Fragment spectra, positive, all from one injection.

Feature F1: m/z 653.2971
peak_list = {215.1038: (251, "C9H15N2O4+"), 215.1167: 226, 304.1660: (220, "C16H22N3O3+"), 465.2281: 158, 503.2446: 295, 535.2701: 267, 579.2608: (877, "C34H35N4O5+"), 594.2814: 193, 621.2701: (143, "C36H37N4O6+"), 653.2965: (999, "precursor")}
Call: Ion C37H41N4O7+, likely [M+H]+ of C37H40N4O7; structure open. Observed at 28.4 min.
Ranked candidates for C37H40N4O7 [M+H]+: C=Cc1c(C)c2cc3nc(c4c5nc(cc6[nH]c(cc1[nH]2)c(C)c6CC)C(C)=C5C(=O)OC4(OC)C(=O)OC)C(CCC(=O)OC)C3C 29%; C=Cc1c2[nH]c(c1C)C=C1N=C(C(=C(O)C(=O)OC)C3=NC(=CC4=NC(=C2)C(C)=C4CC)C(C)=C3C(=O)OC)C(CCC(=O)OC)C1C 24%; CCC1=C(C=O)c2cc3[nH]c(cc4nc(c5c6[nH]c(cc1n2)c(C)c6C(=O)C5(OC)C(=O)OC)C(CCC(=O)OC)C4C)c(C)c3CC (in silico) 3%; none of these 44%

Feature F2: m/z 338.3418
peak_list = {69.0701: (128, "C5H9+"), 83.0856: (224, "C6H11+"), 95.0857: (129, "C7H11+"), 97.1013: (237, "C7H13+"), 109.1013: (113, "C8H13+"), 135.1171: (144, "C10H15+"), 149.1327: (120, "C11H17+"), 303.3051: (238, "C22H39+"), 321.3154: (367, "C22H41O+"), 338.3421: (999, "precursor")}
Call: C22H43NO, seen as [M+H]+: FA 22:1 amide. Class: fatty acid amide. Observed at 28.7 min.

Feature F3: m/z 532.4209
peak_list = {95.0856: (110, "C7H11+"), 97.1015: (164, "C7H13+"), 125.0962: (309, "C8H13O+"), 153.0907: (76, "C9H13O2+"), 189.1124: (94, "C9H17O4+"), 203.1280: (242, "C10H19O4+"), 227.1278: (184, "C12H19O4+"), 259.1543: (487, "C13H23O5+"), 313.2740: (999, "C19H37O3+"), 497.3843: (800, "C29H53O6+")}
Call: Ion C29H58NO7+, likely [M+NH4]+ of C29H54O7; structure open. Likely class: Glycerolipids. Observed at 28.7 min.
Ranked candidates for C29H54O7 [M+NH4]+: CCCCCCCCCCCCCCCC(=O)OCC(CO)OC(=O)CCCCCCCC(=O)OC (in silico) 5%; CCCCCCCCCCCCCCCC(=O)OC(CO)COC(=O)CCCCCCCC(=O)OC (in silico) 5%; none of these 90%

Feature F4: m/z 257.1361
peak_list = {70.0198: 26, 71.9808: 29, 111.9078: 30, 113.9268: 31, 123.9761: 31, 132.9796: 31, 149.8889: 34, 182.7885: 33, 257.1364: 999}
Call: Not annotated. Observed at 29.0 min.

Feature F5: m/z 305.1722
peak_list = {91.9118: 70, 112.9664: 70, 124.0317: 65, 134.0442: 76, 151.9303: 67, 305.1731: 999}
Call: No confident match or formula. Observed at 29.3 min.

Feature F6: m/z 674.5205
peak_list = {60.0446: (76, "C2H6NO+"), 200.2011: (249, "C12H26NO+"), 219.8526: 57, 266.2840: (241, "C18H36N+"), 284.2950: (310, "C18H38NO+"), 302.3048: (94, "C18H40NO2+"), 304.1738: 33, 448.4502: 57, 466.4621: (999, "C30H60NO2+"), 484.4727: (469, "C30H62NO3+")}
Call: Ion C37H72NO9+, likely [M+H]+ of C37H71NO9; structure open. Likely class: Sphingolipids. Observed at 29.3 min.

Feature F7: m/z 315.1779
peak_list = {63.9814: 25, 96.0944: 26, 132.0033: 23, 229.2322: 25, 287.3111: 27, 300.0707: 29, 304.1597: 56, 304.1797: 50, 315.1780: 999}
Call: No confident match or formula. Observed at 29.6 min.

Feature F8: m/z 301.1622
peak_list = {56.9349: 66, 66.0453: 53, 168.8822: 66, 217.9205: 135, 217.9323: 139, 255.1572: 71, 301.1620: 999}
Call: No confident match or formula. Observed at 29.7 min.

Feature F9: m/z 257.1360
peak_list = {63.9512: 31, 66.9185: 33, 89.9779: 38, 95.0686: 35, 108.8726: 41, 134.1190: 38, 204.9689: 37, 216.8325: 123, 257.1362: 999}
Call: No annotation. Observed at 30.1 min.

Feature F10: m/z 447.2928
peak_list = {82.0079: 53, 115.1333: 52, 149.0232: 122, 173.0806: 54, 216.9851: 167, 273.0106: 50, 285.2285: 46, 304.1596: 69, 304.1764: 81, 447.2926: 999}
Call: Unassigned. Observed at 30.1 min.

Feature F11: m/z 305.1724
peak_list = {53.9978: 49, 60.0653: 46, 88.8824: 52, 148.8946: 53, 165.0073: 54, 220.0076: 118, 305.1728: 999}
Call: Unassigned. Observed at 30.4 min.

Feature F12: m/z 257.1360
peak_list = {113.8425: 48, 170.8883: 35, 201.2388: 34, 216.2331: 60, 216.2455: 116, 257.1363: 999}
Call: No confident match or formula. Observed at 30.4 min.

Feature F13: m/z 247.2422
peak_list = {81.0700: (81, "C6H9+"), 93.0699: (116, "C7H9+"), 95.0855: (104, "C7H11+"), 107.0857: (97, "C8H11+"), 121.1013: 399, 135.1170: (352, "C10H15+"), 149.1328: (174, "C11H17+"), 163.1480: (115, "C12H19+"), 177.1644: (79, "C13H21+"), 247.2423: (999, "precursor")}
Call: Composition C18H31+; not identified further. Observed at 30.5 min.

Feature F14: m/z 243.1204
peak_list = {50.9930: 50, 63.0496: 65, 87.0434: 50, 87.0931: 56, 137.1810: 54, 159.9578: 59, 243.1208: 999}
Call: Unassigned. Observed at 30.7 min.

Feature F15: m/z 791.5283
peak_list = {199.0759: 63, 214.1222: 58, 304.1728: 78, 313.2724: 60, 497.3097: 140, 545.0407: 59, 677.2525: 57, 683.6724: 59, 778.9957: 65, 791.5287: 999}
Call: Unknown. Observed at 30.9 min.

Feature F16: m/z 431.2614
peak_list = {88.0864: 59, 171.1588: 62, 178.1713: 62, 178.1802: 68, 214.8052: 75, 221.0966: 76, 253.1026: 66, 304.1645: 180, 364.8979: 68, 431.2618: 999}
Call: No confident match or formula. Observed at 31.1 min.

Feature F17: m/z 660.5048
peak_list = {200.2009: (220, "C12H26NO+"), 244.0270: 48, 266.2837: (189, "C18H36N+"), 284.2955: (324, "C18H38NO+"), 302.3056: (97, "C18H40NO2+"), 313.6664: 42, 448.4515: (62, "C30H58NO+"), 466.4620: (999, "C30H60NO2+"), 484.4726: (425, "C30H62NO3+"), 642.4900: 70}
Call: Ion C36H70NO9+, likely [M+H]+ of C36H69NO9; structure open. Likely class: Sphingolipids. Observed at 31.6 min.
Ranked candidates for C36H69NO9 [M+H]+: CCCCCCCCCCCCCCCC(O)C(COC1OC(C(=O)O)C(O)C(O)C1O)NC(=O)CCCCCCCCCCC (in silico) 20%; none of these 80%

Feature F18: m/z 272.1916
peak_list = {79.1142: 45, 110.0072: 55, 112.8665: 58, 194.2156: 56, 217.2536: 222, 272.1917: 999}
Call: Not annotated. Observed at 31.8 min.

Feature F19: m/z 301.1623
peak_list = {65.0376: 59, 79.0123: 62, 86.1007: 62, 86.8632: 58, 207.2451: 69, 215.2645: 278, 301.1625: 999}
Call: No annotation. Observed at 32.2 min.

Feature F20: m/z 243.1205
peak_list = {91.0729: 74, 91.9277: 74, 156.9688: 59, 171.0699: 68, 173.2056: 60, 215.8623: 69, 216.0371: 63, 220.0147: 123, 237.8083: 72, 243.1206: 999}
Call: No annotation. Observed at 32.5 min.

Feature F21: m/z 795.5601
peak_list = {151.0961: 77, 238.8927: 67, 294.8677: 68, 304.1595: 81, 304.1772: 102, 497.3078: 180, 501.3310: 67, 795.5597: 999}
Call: Unknown. Observed at 32.6 min.

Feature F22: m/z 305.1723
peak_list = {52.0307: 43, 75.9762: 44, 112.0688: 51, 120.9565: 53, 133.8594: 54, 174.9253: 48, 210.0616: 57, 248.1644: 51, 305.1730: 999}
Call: Unassigned. Observed at 32.9 min.

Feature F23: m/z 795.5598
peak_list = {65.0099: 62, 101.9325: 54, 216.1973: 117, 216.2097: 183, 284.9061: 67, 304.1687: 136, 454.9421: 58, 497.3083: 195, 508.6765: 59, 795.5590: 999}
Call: Unassigned. Observed at 33.3 min.

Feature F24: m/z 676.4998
peak_list = {60.0447: (44, "C2H6NO+"), 95.0855: (43, "C7H11+"), 216.1960: (115, "C12H26NO2+"), 254.2847: 34, 266.2845: (222, "C18H36N+"), 284.2951: (268, "C18H38NO+"), 464.4464: (72, "C30H58NO2+"), 482.4569: (999, "C30H60NO3+"), 500.4673: (431, "C30H62NO4+"), 658.4886: 36}
Call: Ion C36H70NO10+, likely [M+H]+ of C36H69NO10; structure open. Observed at 33.6 min.
Ranked candidates for C36H69NO10 [M+H]+: CCCCCCCCCCCCCCCC(O)C(COC1OC(C(=O)O)C(O)C(O)C1O)NC(=O)C(O)CCCCCCCCCC (in silico) 19%; none of these 81%

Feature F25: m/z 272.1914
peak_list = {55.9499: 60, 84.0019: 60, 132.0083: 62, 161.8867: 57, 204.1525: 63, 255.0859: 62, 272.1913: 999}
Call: Unassigned. Observed at 33.6 min.

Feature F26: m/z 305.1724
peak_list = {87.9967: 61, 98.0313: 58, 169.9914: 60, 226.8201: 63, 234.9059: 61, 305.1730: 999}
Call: Unassigned. Observed at 33.6 min.

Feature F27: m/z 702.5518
peak_list = {54.9420: 30, 60.0446: (54, "C2H6NO+"), 228.2327: (212, "C14H30NO+"), 266.2848: (161, "C18H36N+"), 284.2950: (360, "C18H38NO+"), 302.3055: (61, "C18H40NO2+"), 476.4836: (65, "C32H62NO+"), 494.4936: (999, "C32H64NO2+"), 512.5040: (429, "C32H66NO3+"), 684.5418: 31}
Call: Ion C39H76NO9+, likely [M+H]+ of C39H75NO9; structure open. Likely class: Sphingolipids. Observed at 33.7 min.

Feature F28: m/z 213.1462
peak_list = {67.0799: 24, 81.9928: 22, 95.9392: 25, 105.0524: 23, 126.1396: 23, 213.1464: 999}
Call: No annotation. Observed at 33.7 min.

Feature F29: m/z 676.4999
peak_list = {60.0447: (41, "C2H6NO+"), 81.0700: (42, "C6H9+"), 216.1962: (124, "C12H26NO2+"), 217.7700: 42, 266.2846: (250, "C18H36N+"), 284.2950: (246, "C18H38NO+"), 464.4462: (105, "C30H58NO2+"), 482.4573: (999, "C30H60NO3+"), 500.4677: (344, "C30H62NO4+"), 658.4871: 46}
Call: Ion C36H70NO10+, likely [M+H]+ of C36H69NO10; structure open. Observed at 33.9 min.
Ranked candidates for C36H69NO10 [M+H]+: CCCCCCCCCCCCCCCC(O)C(COC1OC(C(=O)O)C(O)C(O)C1O)NC(=O)C(O)CCCCCCCCCC (in silico) 19%; none of these 81%

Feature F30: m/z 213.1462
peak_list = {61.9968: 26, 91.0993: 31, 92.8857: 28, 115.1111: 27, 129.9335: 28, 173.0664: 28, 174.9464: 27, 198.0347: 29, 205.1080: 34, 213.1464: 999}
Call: Unassigned. Observed at 34.1 min.

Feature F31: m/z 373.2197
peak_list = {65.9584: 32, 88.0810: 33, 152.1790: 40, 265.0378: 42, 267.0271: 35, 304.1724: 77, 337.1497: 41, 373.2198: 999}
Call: Not annotated. Observed at 34.3 min.

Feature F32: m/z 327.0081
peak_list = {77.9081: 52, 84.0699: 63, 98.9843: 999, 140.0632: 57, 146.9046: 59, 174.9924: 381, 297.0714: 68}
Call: Composition C9H19Cl3O4P+; not identified further. Likely class: Organic phosphoric acids and derivatives. Observed at 34.9 min.
Ranked candidates for C9H18Cl3O4P [M+H]+: Tris(1-chloro-2-propyl)phosphate, CC(CCl)OP(=O)(OC(C)CCl)OC(C)CCl 30%; Tris(2-chloropropyl) phosphate, CC(Cl)COP(=O)(OCC(C)Cl)OCC(C)Cl 12%; none of these 58%

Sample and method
Listed for the study as a whole: Synechococcus, environmental samples
Acquired on: Q Exactive HF
Preparation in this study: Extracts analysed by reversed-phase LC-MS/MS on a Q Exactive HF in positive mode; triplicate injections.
Sample: method: positive mode LC-MS/MS, Q Exactive HF; material: algae extract
Dataset: DOM Interlab-LCMS 2021 - Lab24
